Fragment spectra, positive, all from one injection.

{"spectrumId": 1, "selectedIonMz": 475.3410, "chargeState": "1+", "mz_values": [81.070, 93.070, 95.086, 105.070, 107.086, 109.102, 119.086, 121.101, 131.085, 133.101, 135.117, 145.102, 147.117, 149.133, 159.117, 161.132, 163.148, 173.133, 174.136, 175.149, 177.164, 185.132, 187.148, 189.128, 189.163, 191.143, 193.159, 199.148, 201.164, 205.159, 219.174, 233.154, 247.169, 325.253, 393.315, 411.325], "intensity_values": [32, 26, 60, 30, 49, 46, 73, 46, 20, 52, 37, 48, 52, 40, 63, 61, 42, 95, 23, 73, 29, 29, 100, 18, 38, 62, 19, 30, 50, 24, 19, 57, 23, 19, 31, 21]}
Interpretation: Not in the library, but it fragments like ilexgeninA (CC1CCC2(C(=O)O)CCC3(C)C(=CCC4C5(C)CCC(O)C(C)(C(=O)O)C5CCC43C)C2C1(C)O) offset by -27.9949 = -CO. That gives C29H46O5 ([M+H]+). Treat the relationship as a lead only. Eluted at 303 s.
Assigned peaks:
411.325 C28H43O2+ (loss of CH2O2 + H2O)
393.315 C28H41O+ (loss of CH6O4)
247.169 C16H23O2+
219.174 C15H23O+
201.164 C15H21+
199.148 C15H19+
193.159 C13H21O+
191.143 C13H19O+
189.163 C14H21+
187.148 C14H19+
185.132 C14H17+
177.164 C13H21+
175.149 C13H19+
173.133 C13H17+
163.148 C12H19+
161.132 C12H17+
159.117 C12H15+
149.133 C11H17+
147.117 C11H15+
145.102 C11H13+
135.117 C10H15+
133.101 C10H13+
131.085 C10H11+
121.101 C9H13+
119.086 C9H11+
109.102 C8H13+
107.086 C8H11+
105.070 C8H9+
95.086 C7H11+
93.070 C7H9+
81.070 C6H9+

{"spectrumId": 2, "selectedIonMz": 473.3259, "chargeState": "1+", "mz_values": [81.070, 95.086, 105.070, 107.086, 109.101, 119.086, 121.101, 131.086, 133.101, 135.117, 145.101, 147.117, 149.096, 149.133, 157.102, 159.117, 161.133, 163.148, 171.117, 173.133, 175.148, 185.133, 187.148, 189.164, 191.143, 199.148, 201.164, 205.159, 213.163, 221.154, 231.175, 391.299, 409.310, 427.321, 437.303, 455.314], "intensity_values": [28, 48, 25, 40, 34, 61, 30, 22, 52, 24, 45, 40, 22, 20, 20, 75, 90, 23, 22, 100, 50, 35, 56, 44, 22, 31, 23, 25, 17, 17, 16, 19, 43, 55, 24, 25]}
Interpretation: Ion C29H45O5+, likely [M+H]+ of C29H44O5; structure open. Eluted at 304 s.
Assigned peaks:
455.314 C29H43O4+ (loss of H2O)
437.303 C29H41O3+ (loss of 2 H2O)
427.321 C28H43O3+ (loss of CH2O2)
409.310 C28H41O2+ (loss of CH2O2 + H2O)
391.299 C28H39O+ (loss of CH6O4)
231.175 C16H23O+
221.154 C14H21O2+
213.163 C16H21+
205.159 C14H21O+
201.164 C15H21+
199.148 C15H19+
191.143 C13H19O+
189.164 C14H21+
187.148 C14H19+
185.133 C14H17+
175.148 C13H19+
173.133 C13H17+
171.117 C13H15+
163.148 C12H19+
161.133 C12H17+
159.117 C12H15+
157.102 C12H13+
149.133 C11H17+
149.096 C10H13O+
147.117 C11H15+
145.101 C11H13+
135.117 C10H15+
133.101 C10H13+
131.086 C10H11+
121.101 C9H13+
119.086 C9H11+
109.101 C8H13+
107.086 C8H11+
105.070 C8H9+
95.086 C7H11+
81.070 C6H9+

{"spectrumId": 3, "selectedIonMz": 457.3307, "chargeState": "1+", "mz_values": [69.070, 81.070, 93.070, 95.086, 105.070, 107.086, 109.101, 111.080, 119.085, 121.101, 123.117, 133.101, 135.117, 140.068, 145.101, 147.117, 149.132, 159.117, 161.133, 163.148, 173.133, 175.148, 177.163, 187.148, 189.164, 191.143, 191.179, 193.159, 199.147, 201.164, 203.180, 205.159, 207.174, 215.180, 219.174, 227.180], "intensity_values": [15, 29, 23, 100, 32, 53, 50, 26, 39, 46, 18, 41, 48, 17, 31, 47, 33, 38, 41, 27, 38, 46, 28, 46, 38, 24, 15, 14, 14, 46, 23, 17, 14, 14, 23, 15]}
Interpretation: Composition C29H45O4+; not identified further. Eluted at 311 s.
Assigned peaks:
227.180 C17H23+
219.174 C15H23O+
215.180 C16H23+
207.174 C14H23O+
205.159 C14H21O+
203.180 C15H23+
201.164 C15H21+
199.147 C15H19+
193.159 C13H21O+
191.179 C14H23+
191.143 C13H19O+
189.164 C14H21+
187.148 C14H19+
177.163 C13H21+
175.148 C13H19+
173.133 C13H17+
163.148 C12H19+
161.133 C12H17+
159.117 C12H15+
149.132 C11H17+
147.117 C11H15+
145.101 C11H13+
135.117 C10H15+
133.101 C10H13+
123.117 C9H15+
121.101 C9H13+
119.085 C9H11+
111.080 C7H11O+
109.101 C8H13+
107.086 C8H11+
105.070 C8H9+
95.086 C7H11+
93.070 C7H9+
81.070 C6H9+
69.070 C5H9+

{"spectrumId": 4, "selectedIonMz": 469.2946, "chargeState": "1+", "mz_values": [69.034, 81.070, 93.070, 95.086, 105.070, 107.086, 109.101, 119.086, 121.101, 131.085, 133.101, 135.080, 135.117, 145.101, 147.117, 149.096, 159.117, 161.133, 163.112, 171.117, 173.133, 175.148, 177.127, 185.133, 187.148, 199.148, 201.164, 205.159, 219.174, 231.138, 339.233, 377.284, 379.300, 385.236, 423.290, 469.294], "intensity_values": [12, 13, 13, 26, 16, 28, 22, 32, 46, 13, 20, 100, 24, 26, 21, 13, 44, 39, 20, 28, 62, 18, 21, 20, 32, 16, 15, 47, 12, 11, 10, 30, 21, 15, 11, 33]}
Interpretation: Composition C29H41O5+; not identified further. Eluted at 312 s.
Assigned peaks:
469.294 C29H41O5+ precursor
423.290 C28H39O3+ (loss of CH2O2)
385.236 C24H33O4+ (loss of C5H8O)
379.300 C27H39O+ (loss of C2H2O4)
377.284 C27H37O+ (loss of C2H4O4)
339.233 C23H31O2+
231.138 C15H19O2+
219.174 C15H23O+
205.159 C14H21O+
201.164 C15H21+
199.148 C15H19+
187.148 C14H19+
185.133 C14H17+
177.127 C12H17O+
175.148 C13H19+
173.133 C13H17+
171.117 C13H15+
163.112 C11H15O+
161.133 C12H17+
159.117 C12H15+
149.096 C10H13O+
147.117 C11H15+
145.101 C11H13+
135.117 C10H15+
135.080 C9H11O+
133.101 C10H13+
131.085 C10H11+
121.101 C9H13+
119.086 C9H11+
109.101 C8H13+
107.086 C8H11+
105.070 C8H9+
95.086 C7H11+
93.070 C7H9+
81.070 C6H9+
69.034 C4H5O+

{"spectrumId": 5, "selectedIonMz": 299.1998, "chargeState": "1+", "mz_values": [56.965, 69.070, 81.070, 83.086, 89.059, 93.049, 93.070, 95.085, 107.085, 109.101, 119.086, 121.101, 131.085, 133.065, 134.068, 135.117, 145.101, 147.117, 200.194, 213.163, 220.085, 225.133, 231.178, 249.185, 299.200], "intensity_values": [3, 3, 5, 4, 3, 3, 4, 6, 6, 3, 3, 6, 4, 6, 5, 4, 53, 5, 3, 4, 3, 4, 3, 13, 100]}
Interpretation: Composition C20H27O2+; not identified further. Eluted at 315 s.
Ranked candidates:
CC(C)(O)c1ccc2c(c1)CCC1C(C)(C(=O)O)CCCC21C as [M+H-H2O]+ (0.30)
C=C(C)c1ccc2c(c1)CCC1C(C)(C(=O)O)CCCC21C as [M+H]+ (0.13)
C=CCc1ccc2c(c1)CCC1C(C)(C(=O)O)CCCC21C as [M+H]+ (0.07)
C=Cc1c(C)ccc2c1CCC1C(C)(C(=O)O)CCCC21C as [M+H]+ (in silico) (0.04)
not listed (0.46)
Assigned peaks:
299.200 C20H27O2+ precursor
249.185 C16H25O2+ (loss of C4H2)
213.163 C16H21+ (loss of C4H6O2)
147.117 C11H15+
145.101 C11H13+
135.117 C10H15+
133.065 C9H9O+
131.085 C10H11+
121.101 C9H13+
119.086 C9H11+
109.101 C8H13+
107.085 C8H11+
95.085 C7H11+
93.070 C7H9+
83.086 C6H11+
81.070 C6H9+
69.070 C5H9+

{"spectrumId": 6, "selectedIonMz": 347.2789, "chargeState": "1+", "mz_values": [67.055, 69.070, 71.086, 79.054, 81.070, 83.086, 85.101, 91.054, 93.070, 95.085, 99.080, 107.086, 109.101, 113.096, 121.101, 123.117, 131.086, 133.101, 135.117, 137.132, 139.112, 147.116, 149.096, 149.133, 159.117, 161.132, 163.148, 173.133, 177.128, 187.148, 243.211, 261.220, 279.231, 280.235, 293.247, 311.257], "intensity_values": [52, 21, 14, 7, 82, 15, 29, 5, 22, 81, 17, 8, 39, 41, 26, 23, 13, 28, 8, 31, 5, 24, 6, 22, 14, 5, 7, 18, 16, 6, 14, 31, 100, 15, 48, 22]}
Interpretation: Ion C19H39O5+, likely [M+H]+ of C19H38O5; structure open. Likely class: Fatty Acyls. Eluted at 319 s.
Ranked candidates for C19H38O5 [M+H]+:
methyl (9S,12S,13S)-9,12,13-trihydroxyoctadecanoate, CCCCCC(O)C(O)CCC(O)CCCCCCCC(=O)OC (0.30)
methyl 9,10,13-trihydroxyoctadecanoate, CCCCCC(O)CCC(O)C(O)CCCCCCCC(=O)OC (0.05)
methyl 9,10,12-trihydroxyoctadecanoate, CCCCCCC(O)CC(O)C(O)CCCCCCCC(=O)OC (0.03)
CCCCCC(O)C(O)CC(O)CCCCCCCCC(=O)OC (in silico) (0.03)
not listed (0.59)
Assigned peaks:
311.257 C19H35O3+ (loss of 2 H2O)
293.247 C19H33O2+ (loss of 3 H2O)
279.231 C18H31O2+ (loss of CH8O3)
243.211 C18H27+
187.148 C14H19+
177.128 C12H17O+
173.133 C13H17+
163.148 C12H19+
161.132 C12H17+
159.117 C12H15+
149.133 C11H17+
149.096 C10H13O+
147.116 C11H15+
139.112 C9H15O+
137.132 C10H17+
135.117 C10H15+
133.101 C10H13+
131.086 C10H11+
123.117 C9H15+
121.101 C9H13+
113.096 C7H13O+
109.101 C8H13+
107.086 C8H11+
99.080 C6H11O+
95.085 C7H11+
93.070 C7H9+
91.054 C7H7+
85.101 C6H13+
83.086 C6H11+
81.070 C6H9+
79.054 C6H7+
71.086 C5H11+
69.070 C5H9+
67.055 C5H7+

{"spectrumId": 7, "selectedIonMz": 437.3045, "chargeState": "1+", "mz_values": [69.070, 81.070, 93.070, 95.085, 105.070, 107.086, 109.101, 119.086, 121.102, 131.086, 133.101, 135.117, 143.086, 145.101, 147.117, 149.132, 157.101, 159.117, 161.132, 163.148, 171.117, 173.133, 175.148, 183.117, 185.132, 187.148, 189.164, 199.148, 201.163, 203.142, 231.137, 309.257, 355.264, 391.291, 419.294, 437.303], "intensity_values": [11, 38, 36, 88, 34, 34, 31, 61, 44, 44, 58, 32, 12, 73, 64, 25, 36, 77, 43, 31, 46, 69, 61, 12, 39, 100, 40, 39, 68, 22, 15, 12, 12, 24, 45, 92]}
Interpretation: Level 3: related to the [M+H-H2O]+ ion of enoxolone, CC1(C(=O)O)CCC2(C)CCC3(C)C(=CC(=O)C4C5(C)CCC(O)C(C)(C)C5CCC43C)C2C1, with -CH4 (-16.0313 Da). Ion formula C29H41O3+. The formula is firmer than the structure. Eluted at 325 s.
Assigned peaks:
437.303 C29H41O3+ precursor
419.294 C29H39O2+ (loss of H2O)
201.163 C15H21+
199.148 C15H19+
189.164 C14H21+
187.148 C14H19+
185.132 C14H17+
183.117 C14H15+
175.148 C13H19+
173.133 C13H17+
171.117 C13H15+
163.148 C12H19+
161.132 C12H17+
159.117 C12H15+
157.101 C12H13+
149.132 C11H17+
147.117 C11H15+
145.101 C11H13+
143.086 C11H11+
135.117 C10H15+
133.101 C10H13+
131.086 C10H11+
121.102 C9H13+
119.086 C9H11+
109.101 C8H13+
107.086 C8H11+
105.070 C8H9+
95.085 C7H11+
93.070 C7H9+
81.070 C6H9+
69.070 C5H9+

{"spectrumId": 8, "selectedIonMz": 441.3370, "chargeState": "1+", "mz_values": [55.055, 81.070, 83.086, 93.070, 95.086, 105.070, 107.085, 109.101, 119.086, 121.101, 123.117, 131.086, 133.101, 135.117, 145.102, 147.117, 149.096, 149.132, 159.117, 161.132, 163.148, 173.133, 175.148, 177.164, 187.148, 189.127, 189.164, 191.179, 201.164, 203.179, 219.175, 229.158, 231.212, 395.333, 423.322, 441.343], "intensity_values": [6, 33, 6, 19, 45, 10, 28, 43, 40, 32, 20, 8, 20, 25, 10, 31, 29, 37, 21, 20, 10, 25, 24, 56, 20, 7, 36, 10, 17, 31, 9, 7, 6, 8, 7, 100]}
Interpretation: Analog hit: Obeticholic acid | CCC1C(O)C2C3CCC(C(C)CCC(=O)O)C3(C)CCC2C2(C)CCC(O)CC12 | [M+H-2H2O]+ | delta +56.0262 | +C3H4O. That gives C29H45O3+. The link is tentative. Eluted at 330 s.
Assigned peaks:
229.158 C16H21O+
219.175 C15H23O+
203.179 C15H23+
201.164 C15H21+
191.179 C14H23+
189.164 C14H21+
189.127 C13H17O+
187.148 C14H19+
177.164 C13H21+
175.148 C13H19+
173.133 C13H17+
163.148 C12H19+
161.132 C12H17+
159.117 C12H15+
149.132 C11H17+
149.096 C10H13O+
147.117 C11H15+
145.102 C11H13+
135.117 C10H15+
133.101 C10H13+
131.086 C10H11+
123.117 C9H15+
121.101 C9H13+
119.086 C9H11+
109.101 C8H13+
107.085 C8H11+
105.070 C8H9+
95.086 C7H11+
93.070 C7H9+
83.086 C6H11+
81.070 C6H9+
55.055 C4H7+

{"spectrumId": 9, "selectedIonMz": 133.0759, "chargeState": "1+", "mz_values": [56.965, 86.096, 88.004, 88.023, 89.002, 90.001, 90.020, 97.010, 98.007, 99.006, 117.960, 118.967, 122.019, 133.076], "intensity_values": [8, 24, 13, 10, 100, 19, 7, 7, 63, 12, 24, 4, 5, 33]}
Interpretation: Unknown. Eluted at 331 s.

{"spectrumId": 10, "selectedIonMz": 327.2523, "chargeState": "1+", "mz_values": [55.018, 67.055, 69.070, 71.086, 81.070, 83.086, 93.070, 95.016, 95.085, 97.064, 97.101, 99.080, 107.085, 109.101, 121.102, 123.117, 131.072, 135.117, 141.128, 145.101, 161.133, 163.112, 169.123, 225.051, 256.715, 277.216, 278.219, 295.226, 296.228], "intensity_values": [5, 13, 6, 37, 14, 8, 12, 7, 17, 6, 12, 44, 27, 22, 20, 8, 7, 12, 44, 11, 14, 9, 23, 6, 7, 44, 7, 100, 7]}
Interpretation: Ion C19H35O4+, likely [M+H]+ of C19H34O4; structure open. Likely class: Fatty Acyls. Eluted at 338 s.
Ranked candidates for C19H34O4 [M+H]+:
CCCCCC(=O)CCCC(=O)CCCCCCCC(=O)OC (in silico) (0.12)
not listed (0.88)
Assigned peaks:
295.226 C18H31O3+ (loss of CH4O)
277.216 C18H29O2+ (loss of CH6O2)
169.123 C10H17O2+
163.112 C11H15O+
161.133 C12H17+
145.101 C11H13+
141.128 C9H17O+
135.117 C10H15+
123.117 C9H15+
121.102 C9H13+
109.101 C8H13+
107.085 C8H11+
99.080 C6H11O+
97.101 C7H13+
97.064 C6H9O+
95.085 C7H11+
93.070 C7H9+
83.086 C6H11+
81.070 C6H9+
71.086 C5H11+
69.070 C5H9+
67.055 C5H7+
55.018 C3H3O+

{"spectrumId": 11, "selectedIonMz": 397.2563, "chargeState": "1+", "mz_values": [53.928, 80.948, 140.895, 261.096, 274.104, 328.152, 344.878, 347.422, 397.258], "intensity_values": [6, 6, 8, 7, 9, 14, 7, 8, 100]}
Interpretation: No annotation. Eluted at 338 s.

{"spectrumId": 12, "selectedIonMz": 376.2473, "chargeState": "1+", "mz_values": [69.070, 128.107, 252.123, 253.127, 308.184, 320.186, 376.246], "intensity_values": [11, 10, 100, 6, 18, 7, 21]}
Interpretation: Composition C22H34NO4+; not identified further. Eluted at 339 s.
Assigned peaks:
376.246 C22H34NO4+ precursor
320.186 C18H26NO4+ (loss of C4H8)
252.123 C13H18NO4+
128.107 C7H14NO+
69.070 C5H9+

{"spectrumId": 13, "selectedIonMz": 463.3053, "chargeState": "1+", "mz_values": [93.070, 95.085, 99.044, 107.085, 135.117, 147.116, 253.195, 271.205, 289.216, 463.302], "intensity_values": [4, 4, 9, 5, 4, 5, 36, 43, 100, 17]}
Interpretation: Ion C27H43O6+, likely [M+H]+ of C27H42O6; structure open. Eluted at 339 s.
Assigned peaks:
463.302 C27H43O6+ precursor
289.216 C19H29O2+
271.205 C19H27O+
253.195 C19H25+
147.116 C11H15+
135.117 C10H15+
107.085 C8H11+
99.044 C5H7O2+
95.085 C7H11+
93.070 C7H9+

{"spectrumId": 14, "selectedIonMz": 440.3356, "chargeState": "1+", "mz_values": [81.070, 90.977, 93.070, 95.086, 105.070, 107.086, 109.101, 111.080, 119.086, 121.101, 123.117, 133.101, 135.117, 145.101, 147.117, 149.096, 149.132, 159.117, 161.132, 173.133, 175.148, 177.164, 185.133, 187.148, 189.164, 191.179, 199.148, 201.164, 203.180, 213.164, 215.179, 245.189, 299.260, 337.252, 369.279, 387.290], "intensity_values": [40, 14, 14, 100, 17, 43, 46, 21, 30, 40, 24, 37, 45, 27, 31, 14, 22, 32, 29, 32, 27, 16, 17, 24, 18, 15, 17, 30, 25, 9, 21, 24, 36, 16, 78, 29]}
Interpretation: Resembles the [M+NH4]+ spectrum of a known compound (CCC1C(O)C2C(CC(O)C3(C)C(C(C)CC(C)C(=O)O)CCC23)C2(C)CCC(O)CC12, m/z 468.3684); the precursor differs by -C2H4. That gives C25H42O5 ([M+NH4]+). Treat the relationship as a lead only. Eluted at 341 s.
Assigned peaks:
387.290 C25H39O3+ (loss of 2 H2O + NH3)
369.279 C25H37O2+ (loss of H9NO3)
213.164 C16H21+
201.164 C15H21+
199.148 C15H19+
189.164 C14H21+
187.148 C14H19+
185.133 C14H17+
175.148 C13H19+
173.133 C13H17+
161.132 C12H17+
159.117 C12H15+
149.132 C11H17+
147.117 C11H15+
145.101 C11H13+
135.117 C10H15+
133.101 C10H13+
123.117 C9H15+
121.101 C9H13+
119.086 C9H11+
109.101 C8H13+
107.086 C8H11+
105.070 C8H9+
95.086 C7H11+
93.070 C7H9+
81.070 C6H9+

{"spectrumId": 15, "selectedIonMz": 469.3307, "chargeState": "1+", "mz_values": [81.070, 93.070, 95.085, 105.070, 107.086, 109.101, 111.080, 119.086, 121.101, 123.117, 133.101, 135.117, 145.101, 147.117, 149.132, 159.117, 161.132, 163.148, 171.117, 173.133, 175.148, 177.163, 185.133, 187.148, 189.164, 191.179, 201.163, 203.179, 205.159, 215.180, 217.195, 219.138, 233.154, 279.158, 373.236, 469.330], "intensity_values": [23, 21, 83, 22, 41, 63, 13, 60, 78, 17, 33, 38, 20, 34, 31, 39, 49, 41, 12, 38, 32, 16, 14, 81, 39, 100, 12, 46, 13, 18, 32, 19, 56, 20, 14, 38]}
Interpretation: Composition C30H45O4+; not identified further. Likely class: Prenol lipids. Eluted at 342 s.
Assigned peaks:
469.330 C30H45O4+ precursor
373.236 C23H33O4+ (loss of C7H12)
279.158 C16H23O4+
233.154 C15H21O2+
219.138 C14H19O2+
217.195 C16H25+
215.180 C16H23+
205.159 C14H21O+
203.179 C15H23+
201.163 C15H21+
191.179 C14H23+
189.164 C14H21+
187.148 C14H19+
185.133 C14H17+
177.163 C13H21+
175.148 C13H19+
173.133 C13H17+
171.117 C13H15+
163.148 C12H19+
161.132 C12H17+
159.117 C12H15+
149.132 C11H17+
147.117 C11H15+
145.101 C11H13+
135.117 C10H15+
133.101 C10H13+
123.117 C9H15+
121.101 C9H13+
119.086 C9H11+
111.080 C7H11O+
109.101 C8H13+
107.086 C8H11+
105.070 C8H9+
95.085 C7H11+
93.070 C7H9+
81.070 C6H9+

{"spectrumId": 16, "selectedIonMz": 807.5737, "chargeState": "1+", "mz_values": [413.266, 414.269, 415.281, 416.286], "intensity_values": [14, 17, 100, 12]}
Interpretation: Composition C48H80NaO8+; not identified further. Likely class: Steroids and steroid derivatives. Eluted at 345 s.
Assigned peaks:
415.281 C24H40NaO4+
413.266 C24H38NaO4+

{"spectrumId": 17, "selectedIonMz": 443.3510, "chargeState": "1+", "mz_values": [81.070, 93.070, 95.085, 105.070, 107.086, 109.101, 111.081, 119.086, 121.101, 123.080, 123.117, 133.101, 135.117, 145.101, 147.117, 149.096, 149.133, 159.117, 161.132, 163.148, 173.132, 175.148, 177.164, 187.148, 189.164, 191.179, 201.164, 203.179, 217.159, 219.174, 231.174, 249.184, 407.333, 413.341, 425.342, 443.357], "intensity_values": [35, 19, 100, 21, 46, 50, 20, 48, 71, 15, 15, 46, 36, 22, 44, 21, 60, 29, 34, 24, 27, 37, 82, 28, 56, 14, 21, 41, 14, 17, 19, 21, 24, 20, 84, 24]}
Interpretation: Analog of 22-Hydoxy-2-hopen-1-one (CC(C)(O)C1CCC2(C)C1CCC1(C)C2CCC2C3(C)C(=O)C=CC(C)(C)C3CCC21C); mass difference +1.9793, +O -CH2. Formula C29H46O3, [M+H]+. The scaffold is a hypothesis. Eluted at 349 s.
Assigned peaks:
443.357 C29H47O3+ precursor
425.342 C29H45O2+ (loss of H2O)
407.333 C29H43O+ (loss of 2 H2O)
219.174 C15H23O+
217.159 C15H21O+
203.179 C15H23+
201.164 C15H21+
191.179 C14H23+
189.164 C14H21+
187.148 C14H19+
177.164 C13H21+
175.148 C13H19+
173.132 C13H17+
163.148 C12H19+
161.132 C12H17+
159.117 C12H15+
149.133 C11H17+
149.096 C10H13O+
147.117 C11H15+
145.101 C11H13+
135.117 C10H15+
133.101 C10H13+
123.117 C9H15+
123.080 C8H11O+
121.101 C9H13+
119.086 C9H11+
111.081 C7H11O+
109.101 C8H13+
107.086 C8H11+
105.070 C8H9+
95.085 C7H11+
93.070 C7H9+
81.070 C6H9+

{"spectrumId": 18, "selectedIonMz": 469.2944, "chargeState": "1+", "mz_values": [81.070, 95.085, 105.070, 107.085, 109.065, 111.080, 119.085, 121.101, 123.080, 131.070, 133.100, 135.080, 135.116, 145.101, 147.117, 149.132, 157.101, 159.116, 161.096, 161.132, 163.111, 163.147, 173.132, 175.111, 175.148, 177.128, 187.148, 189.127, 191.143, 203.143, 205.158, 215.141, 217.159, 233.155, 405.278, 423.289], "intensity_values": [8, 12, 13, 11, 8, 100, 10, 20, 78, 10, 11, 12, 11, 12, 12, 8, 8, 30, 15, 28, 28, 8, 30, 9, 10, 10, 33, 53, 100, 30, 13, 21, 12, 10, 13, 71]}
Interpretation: Composition C29H41O5+; not identified further. Eluted at 350 s.
Assigned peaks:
423.289 C28H39O3+ (loss of CH2O2)
405.278 C28H37O2+ (loss of CH2O2 + H2O)
217.159 C15H21O+
205.158 C14H21O+
203.143 C14H19O+
191.143 C13H19O+
189.127 C13H17O+
187.148 C14H19+
177.128 C12H17O+
175.148 C13H19+
175.111 C12H15O+
173.132 C13H17+
163.147 C12H19+
163.111 C11H15O+
161.132 C12H17+
161.096 C11H13O+
159.116 C12H15+
157.101 C12H13+
149.132 C11H17+
147.117 C11H15+
145.101 C11H13+
135.116 C10H15+
135.080 C9H11O+
133.100 C10H13+
131.070 C6H11O3+
123.080 C8H11O+
121.101 C9H13+
119.085 C9H11+
111.080 C7H11O+
109.065 C7H9O+
107.085 C8H11+
105.070 C8H9+
95.085 C7H11+
81.070 C6H9+

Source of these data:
Source: Mus musculus
Instrument: Q Exactive
Preparation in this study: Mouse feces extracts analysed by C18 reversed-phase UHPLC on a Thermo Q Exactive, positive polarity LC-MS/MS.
Run details: material: feces; genotype: ob/ob leptin-deficient; medium: normal chow diet
Data set: SEED - Fpr1
